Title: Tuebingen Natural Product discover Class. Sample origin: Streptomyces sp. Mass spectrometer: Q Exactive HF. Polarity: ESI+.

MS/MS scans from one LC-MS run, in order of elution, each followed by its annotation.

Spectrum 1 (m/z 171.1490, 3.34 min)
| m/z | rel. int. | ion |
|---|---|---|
| 55.0549 | 16 | C4H7+ |
| 57.0705 | 4 |  |
| 69.0704 | 53 | C5H9+ |
| 72.0449 | 84 | C3H6NO+ |
| 83.0860 | 35 | C6H11+ |
| 87.0809 | 5 | C5H11O+ |
| 89.0713 | 100 | C3H9N2O+ |
| 125.1326 | 4 |  |
| 143.0853 | 4 |  |
| 156.0933 | 4 |  |
| 171.1491 | 87 | C9H19N2O+ (precursor) |
Result: Likely formula C9H18N2O ([M+H]+, ion C9H19N2O+).
Candidates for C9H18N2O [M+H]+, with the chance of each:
- 3-Cyclohexyl-1,1-dimethylurea, CN(C)C(=O)NC1CCCCC1: 0.24
- something else: 0.76

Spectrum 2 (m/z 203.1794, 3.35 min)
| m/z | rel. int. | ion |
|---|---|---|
| 55.0549 | 3 | C4H7+ |
| 57.0706 | 1 |  |
| 67.0548 | 7 | C5H7+ |
| 69.0704 | 8 | C5H9+ |
| 79.0548 | 2 | C6H7+ |
| 81.0704 | 34 | C6H9+ |
| 83.0860 | 3 | C6H11+ |
| 91.0547 | 5 | C7H7+ |
| 93.0703 | 12 | C7H9+ |
| 95.0858 | 48 | C7H11+ |
| 97.1014 | 1 |  |
| 105.0701 | 29 | C8H9+ |
| 107.0857 | 28 | C8H11+ |
| 109.1014 | 31 | C8H13+ |
| 119.0856 | 26 | C9H11+ |
| 121.1013 | 14 | C9H13+ |
| 123.1169 | 7 | C9H15+ |
| 133.1011 | 24 | C10H13+ |
| 135.1168 | 3 | C10H15+ |
| 145.1015 | 2 |  |
| 147.1167 | 57 | C11H15+ |
| 159.1167 | 2 |  |
| 160.1244 | 2 |  |
| 161.1323 | 19 | C12H17+ |
| 175.1479 | 10 | C13H19+ |
| 203.1792 | 100 | C15H23+ (precursor) |
Result: Ion formula C15H23+; adduct and structure open.

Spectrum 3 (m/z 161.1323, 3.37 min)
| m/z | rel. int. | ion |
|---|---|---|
| 55.0549 | 3 |  |
| 67.0549 | 3 |  |
| 69.0705 | 4 |  |
| 79.0545 | 2 |  |
| 81.0703 | 11 | C6H9+ |
| 91.0546 | 9 | C7H7+ |
| 93.0703 | 6 | C7H9+ |
| 105.0701 | 100 | C8H9+ |
| 107.0857 | 2 |  |
| 119.0856 | 47 | C9H11+ |
| 133.0648 | 9 |  |
| 133.1012 | 25 | C10H13+ |
| 161.1323 | 57 | C12H17+ (precursor) |
Result: Ion formula C12H17+; adduct and structure open.

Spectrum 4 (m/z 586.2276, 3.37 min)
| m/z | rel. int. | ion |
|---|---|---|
| 58.0658 | 14 | C3H8N+ |
| 71.0496 | 2 | C4H7O+ |
| 72.0814 | 3 | C4H10N+ |
| 73.0528 | 5 |  |
| 84.0812 | 19 | C5H10N+ |
| 88.0761 | 69 | C4H10NO+ |
| 100.0760 | 15 | C5H10NO+ |
| 114.0915 | 12 | C6H12NO+ |
| 132.1019 | 100 | C6H14NO2+ |
| 158.1175 | 32 | C8H16NO2+ (*C1CC(N(C)C)C(O)C(C)O1) |
| 176.1281 | 8 | C8H18NO3+ (*OC1CC(N(C)C)C(O)C(C)O1) |
| 317.0803 | 2 | C20H13O4+ |
| 320.0675 | 9 |  |
| 321.0744 | 6 |  |
| 321.1122 | 4 | C20H17O4+ |
| 331.0955 | 2 |  |
| 334.0830 | 80 | C20H14O5+• |
| 349.1065 | 80 | C21H17O5+ |
| 361.0702 | 16 |  |
| 393.0967 | 28 | C22H17O7+ |
Result: [M+H]+ of Pyrromycin (C30H35NO11); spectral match. CCC1(O)CC(OC2CC(N(C)C)C(O)C(C)O2)c2c(cc3c(c2O)C(=O)c2c(O)ccc(O)c2C3=O)C1C(=O)OC Isomers are not excluded.

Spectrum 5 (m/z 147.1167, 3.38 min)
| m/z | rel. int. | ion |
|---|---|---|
| 55.0549 | 13 | C4H7+ |
| 64.9279 | 2 |  |
| 67.0549 | 3 |  |
| 69.0704 | 4 |  |
| 73.0472 | 7 |  |
| 79.0547 | 5 | C6H7+ |
| 81.0701 | 2 |  |
| 91.0536 | 21 | C7H7+ |
| 93.0706 | 2 |  |
| 105.0701 | 100 | C8H9+ |
| 107.0859 | 4 |  |
| 117.0700 | 6 | C9H9+ |
| 119.0857 | 93 | C9H11+ |
| 123.9646 | 8 |  |
| 129.0703 | 10 |  |
| 132.0933 | 3 |  |
| 145.1013 | 6 |  |
| 147.1167 | 85 | C11H15+ (precursor) |
Result: Ion formula C11H15+; adduct and structure open.

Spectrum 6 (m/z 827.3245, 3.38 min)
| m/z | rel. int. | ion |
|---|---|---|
| 58.0658 | 11 | C3H8N+ |
| 69.0340 | 3 |  |
| 70.0657 | 16 | C4H8N+ |
| 71.0497 | 2 |  |
| 72.0812 | 5 | C4H10N+ |
| 73.0527 | 6 |  |
| 80.0499 | 2 |  |
| 81.0340 | 6 | C5H5O+ |
| 84.0813 | 13 | C5H10N+ |
| 88.0761 | 47 | C4H10NO+ |
| 95.0495 | 6 | C6H7O+ |
| 97.0652 | 4 | C6H9O+ |
| 98.0604 | 67 | C5H8NO+ |
| 100.0759 | 12 | C5H10NO+ |
| 111.0439 | 2 |  |
| 113.0598 | 3 |  |
| 114.0914 | 16 | C6H12NO+ |
| 116.1070 | 3 |  |
| 126.0550 | 62 | C6H8NO2+ |
| 132.1019 | 100 | C6H14NO2+ |
| 158.1175 | 50 | C8H16NO2+ |
| 176.1281 | 12 | C8H18NO3+ |
| 219.1490 | 4 | C13H19N2O+ |
| 238.1074 | 2 |  |
| 289.0847 | 2 |  |
| 307.0957 | 4 |  |
| 320.0676 | 58 | C19H12O5+• |
| 334.0833 | 3 |  |
| 335.0908 | 78 | C20H15O5+ |
| 347.0543 | 15 |  |
| 349.1053 | 4 |  |
| 350.1102 | 4 |  |
| 379.0808 | 36 | C21H15O7+ |
| 393.0969 | 2 |  |
| 394.0992 | 3 |  |
| 572.2104 | 14 | C26H36O14+• |
Result: Likely formula C41H50N2O16 ([M+H]+, ion C41H51N2O16+). Class: Anthracyclines.

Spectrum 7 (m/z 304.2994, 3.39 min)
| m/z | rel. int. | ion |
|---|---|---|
| 58.0658 | 36 | C3H8N+ |
| 91.0546 | 97 | C7H7+ |
| 212.2371 | 42 | C14H30N+ |
| 304.2994 | 100 | C21H38N+ (precursor) |
Result: Benzododecinium, CCCCCCCCCCCC[N+](C)(C)Cc1ccccc1 or a close isomer (C21H38N, [M]+).
Candidates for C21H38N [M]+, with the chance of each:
- Benzododecinium, CCCCCCCCCCCC[N+](C)(C)Cc1ccccc1: 0.97
- something else: 0.03

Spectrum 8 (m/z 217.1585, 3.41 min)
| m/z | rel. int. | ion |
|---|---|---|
| 55.0548 | 4 |  |
| 69.0704 | 6 | C5H9+ |
| 79.0545 | 5 | C6H7+ |
| 81.0703 | 8 | C6H9+ |
| 83.0497 | 12 | C5H7O+ |
| 91.0547 | 12 | C7H7+ |
| 93.0703 | 6 | C7H9+ |
| 95.0858 | 12 | C7H11+ |
| 105.0702 | 14 | C8H9+ |
| 107.0856 | 13 | C8H11+ |
| 109.0648 | 7 | C7H9O+ |
| 109.1015 | 7 | C8H13+ |
| 117.0700 | 15 | C9H9+ |
| 119.0856 | 21 | C9H11+ |
| 121.1016 | 5 | C9H13+ |
| 129.0699 | 100 | C10H9+ |
| 131.0855 | 18 | C10H11+ |
| 133.1012 | 25 | C10H13+ |
| 135.0802 | 3 |  |
| 143.0854 | 20 | C11H11+ |
| 145.1014 | 9 | C11H13+ |
| 147.0803 | 31 | C10H11O+ |
| 147.1167 | 7 | C11H15+ |
| 157.1012 | 17 | C12H13+ |
| 159.0798 | 4 | C11H11O+ |
| 159.1167 | 12 | C12H15+ |
| 161.0961 | 9 | C11H13O+ |
| 161.1320 | 4 | C12H17+ |
| 171.1172 | 11 | C13H15+ |
| 173.1324 | 20 | C13H17+ |
| 175.1120 | 7 | C12H15O+ |
| 175.1479 | 7 | C13H19+ |
| 189.1274 | 4 |  |
| 189.1635 | 14 | C14H21+ |
| 199.1479 | 27 | C15H19+ |
| 217.1584 | 85 | C15H21O+ (precursor) |
Result: Ion formula C15H21O+; adduct and structure open.

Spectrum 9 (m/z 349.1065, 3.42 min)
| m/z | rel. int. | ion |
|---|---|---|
| 303.1007 | 3 |  |
| 319.0596 | 6 | C19H11O5+ |
| 320.0675 | 15 | C19H12O5+• |
| 321.0744 | 6 |  |
| 321.1126 | 6 | C20H17O4+ |
| 331.0963 | 4 |  |
| 334.0831 | 100 | C20H14O5+• |
| 349.1066 | 89 | C21H17O5+ (precursor) |
Result: Ion formula C21H17O5+; adduct and structure open.

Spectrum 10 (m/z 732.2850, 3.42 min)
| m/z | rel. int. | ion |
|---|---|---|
| 58.0658 | 6 | C3H8N+ |
| 62.0605 | 8 | C2H8NO+ |
| 67.0546 | 5 | C5H7+ |
| 69.0338 | 7 | C4H5O+ |
| 71.0495 | 5 | C4H7O+ |
| 72.0813 | 4 |  |
| 84.0811 | 6 | C5H10N+ |
| 85.0651 | 5 | C5H9O+ |
| 88.0760 | 19 | C4H10NO+ |
| 95.0493 | 7 | C6H7O+ |
| 100.0755 | 8 | C5H10NO+ |
| 113.0600 | 14 | C6H9O2+ |
| 114.0909 | 6 | C6H12NO+ |
| 132.1019 | 46 | C6H14NO2+ |
| 158.1174 | 24 | C8H16NO2+ |
| 176.1273 | 3 |  |
| 192.1226 | 16 | C8H18NO4+ |
| 285.1320 | 2 |  |
| 320.0660 | 8 |  |
| 321.0745 | 4 |  |
| 321.1133 | 4 |  |
| 334.0830 | 60 | C20H14O5+• |
| 349.1072 | 100 | C21H17O5+ |
| 350.0792 | 11 | C20H14O6+• |
| 361.0698 | 17 |  |
| 365.1001 | 5 |  |
| 393.0963 | 61 | C22H17O7+ |
| 409.0911 | 4 | C22H17O8+ |
| 421.8005 | 2 |  |
| 433.2066 | 2 |  |
| 504.1691 | 2 |  |
| 602.2230 | 46 | C30H36NO12+ |
Result: Likely formula C36H45NO15 ([M+H]+, ion C36H46NO15+).

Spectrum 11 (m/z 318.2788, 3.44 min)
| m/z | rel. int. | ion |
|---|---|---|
| 58.0658 | 37 | C3H8N+ |
| 91.0546 | 100 | C7H7+ |
| 226.2163 | 50 | C14H28NO+ |
| 318.2787 | 97 | C21H36NO+ (precursor) |
Result: Likely formula C21H36NO ([M]+, ion C21H36NO+). Class: Benzene and substituted derivatives.
Candidates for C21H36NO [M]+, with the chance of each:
- CC(=O)CCCCCCCCCC[N+](C)(C)Cc1ccccc1 (in silico): 0.23
- something else: 0.77

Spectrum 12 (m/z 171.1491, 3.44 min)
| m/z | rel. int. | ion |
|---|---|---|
| 55.0549 | 11 | C4H7+ |
| 69.0705 | 11 | C5H9+ |
| 72.0450 | 87 | C3H6NO+ |
| 83.0860 | 27 | C6H11+ |
| 89.0714 | 100 | C3H9N2O+ |
| 156.0935 | 3 |  |
| 171.1491 | 84 | C9H19N2O+ (precursor) |
Result: Likely formula C9H18N2O ([M+H]+, ion C9H19N2O+).
Candidates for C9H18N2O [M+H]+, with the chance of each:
- 3-Cyclohexyl-1,1-dimethylurea, CN(C)C(=O)NC1CCCCC1: 0.28
- something else: 0.72
